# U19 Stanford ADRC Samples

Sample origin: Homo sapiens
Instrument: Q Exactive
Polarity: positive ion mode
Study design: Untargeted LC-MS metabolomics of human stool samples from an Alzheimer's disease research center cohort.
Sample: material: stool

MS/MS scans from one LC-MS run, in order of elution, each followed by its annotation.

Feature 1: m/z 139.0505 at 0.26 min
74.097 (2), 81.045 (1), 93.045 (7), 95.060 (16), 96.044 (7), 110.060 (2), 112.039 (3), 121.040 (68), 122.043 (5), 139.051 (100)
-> Putatively Urocanic acid (C6H6N2O2, [M+H]+): c1(C=CC(=O)O)cnc[nH]1. (Azoles).
Fragment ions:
- 93.045: C5H5N2+ loss of CH2O2
- 95.060: C5H7N2+ loss of CO2
- 121.040: C6H5N2O+ loss of H2O
- 139.051: precursor

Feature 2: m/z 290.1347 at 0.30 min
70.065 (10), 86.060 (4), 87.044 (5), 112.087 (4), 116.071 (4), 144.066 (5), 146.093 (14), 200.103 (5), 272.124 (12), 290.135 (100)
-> Tentative composition C11H20N3O6+.
Fragment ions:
- 70.065: C4H8N+
- 86.060: C4H8NO+
- 87.044: C4H7O2+
- 112.087: C5H10N3+
- 116.071: C5H10NO2+
- 144.066: C6H10NO3+
- 146.093: C5H12N3O2+
- 200.103: C8H14N3O3+ loss of C3H6O3
- 272.124: C11H18N3O5+ loss of H2O
- 290.135: precursor

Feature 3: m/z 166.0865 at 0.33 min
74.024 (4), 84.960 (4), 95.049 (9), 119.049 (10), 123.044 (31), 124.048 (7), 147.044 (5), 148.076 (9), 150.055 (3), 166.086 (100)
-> Likely formula C9H11NO2 ([M+H]+, ion C9H12NO2+).
Fragment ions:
- 74.024: C2H4NO2+ loss of C7H8
- 95.049: C6H7O+ loss of C3H5NO
- 119.049: C8H7O+ loss of CH5NO
- 123.044: C7H7O2+ loss of C2H5N
- 148.076: C9H10NO+ loss of H2O
- 150.055: C8H8NO2+ loss of CH4
- 166.086: precursor

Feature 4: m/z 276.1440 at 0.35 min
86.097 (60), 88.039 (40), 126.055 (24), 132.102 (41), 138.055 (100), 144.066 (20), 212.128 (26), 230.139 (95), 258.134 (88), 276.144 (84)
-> Composition C12H22NO6+; not identified further. Likely class: Carboxylic acids and derivatives.
Fragment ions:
- 86.097: C5H12N+
- 88.039: C3H6NO2+
- 126.055: C6H8NO2+
- 132.102: C6H14NO2+
- 138.055: C7H8NO2+
- 144.066: C6H10NO3+
- 212.128: C11H18NO3+ loss of CH2O2 + H2O
- 230.139: C11H20NO4+ loss of CH2O2
- 258.134: C12H20NO5+ loss of H2O
- 276.144: precursor
Structure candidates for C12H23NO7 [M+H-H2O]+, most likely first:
- CC(C)CC(NC(C=O)C(O)C(O)C(O)CO)C(=O)O, p=25%
- CC(C)CC(NCC(=O)C(O)C(O)C(O)CO)C(=O)O, p=6%
- something else, p=69%

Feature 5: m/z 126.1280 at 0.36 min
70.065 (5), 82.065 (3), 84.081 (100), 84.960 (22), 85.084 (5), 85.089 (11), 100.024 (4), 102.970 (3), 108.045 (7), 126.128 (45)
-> Composition C8H16N+; not identified further.
Fragment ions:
- 70.065: C4H8N+ loss of C4H8
- 84.081: C5H10N+ loss of C3H6
- 126.128: precursor
Structure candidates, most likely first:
- dimethyl-bis(prop-2-enyl)azanium, C=CC[N+](C)(C)CC=C as [M]+, p=22%
- 1-methyl-1-prop-2-enylpyrrolidin-1-ium, C=CC[N+]1(C)CCCC1 as [M]+, p=9%
- 1-prop-2-enylpiperidine, C=CCN1CCCCC1 as [M+H]+, p=4%
- something else, p=65%

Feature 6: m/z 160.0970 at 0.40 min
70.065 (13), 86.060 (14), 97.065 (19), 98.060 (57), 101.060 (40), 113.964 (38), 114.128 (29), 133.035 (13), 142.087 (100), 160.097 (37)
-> Likely formula C7H13NO3 ([M+H]+, ion C7H14NO3+).
Fragment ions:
- 70.065: C4H8N+ loss of C3H6O3
- 86.060: C4H8NO+ loss of C3H6O2
- 97.065: C6H9O+ loss of CH5NO2
- 98.060: C5H8NO+ loss of C2H6O2
- 101.060: C5H9O2+ loss of C2H5NO
- 142.087: C7H12NO2+ loss of H2O
- 160.097: precursor
Structure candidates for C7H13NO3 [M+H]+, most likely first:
- 1-(2,3-dihydroxypropyl)pyrrolidin-2-one, O=C1CCCN1CC(O)CO (in silico), p=12%
- something else, p=88%

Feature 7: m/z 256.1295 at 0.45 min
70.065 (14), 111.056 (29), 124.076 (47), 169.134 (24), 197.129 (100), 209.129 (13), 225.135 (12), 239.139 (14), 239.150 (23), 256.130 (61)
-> Tentative composition C11H18N3O4+.
Fragment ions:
- 70.065: C4H8N+
- 111.056: C5H7N2O+
- 124.076: C7H10NO+
- 169.134: C9H17N2O+ loss of C2HNO3
- 197.129: C10H17N2O2+ loss of CHNO2
- 256.130: precursor

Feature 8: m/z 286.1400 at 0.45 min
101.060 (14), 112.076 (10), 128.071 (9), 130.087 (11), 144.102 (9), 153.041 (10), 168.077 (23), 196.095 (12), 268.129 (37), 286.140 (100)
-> Composition C12H20N3O5+; not identified further.
Fragment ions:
- 101.060: C5H9O2+
- 112.076: C6H10NO+
- 128.071: C6H10NO2+
- 130.087: C6H12NO2+
- 144.102: C7H14NO2+
- 168.077: C7H10N3O2+
- 268.129: C12H18N3O4+ loss of H2O
- 286.140: precursor
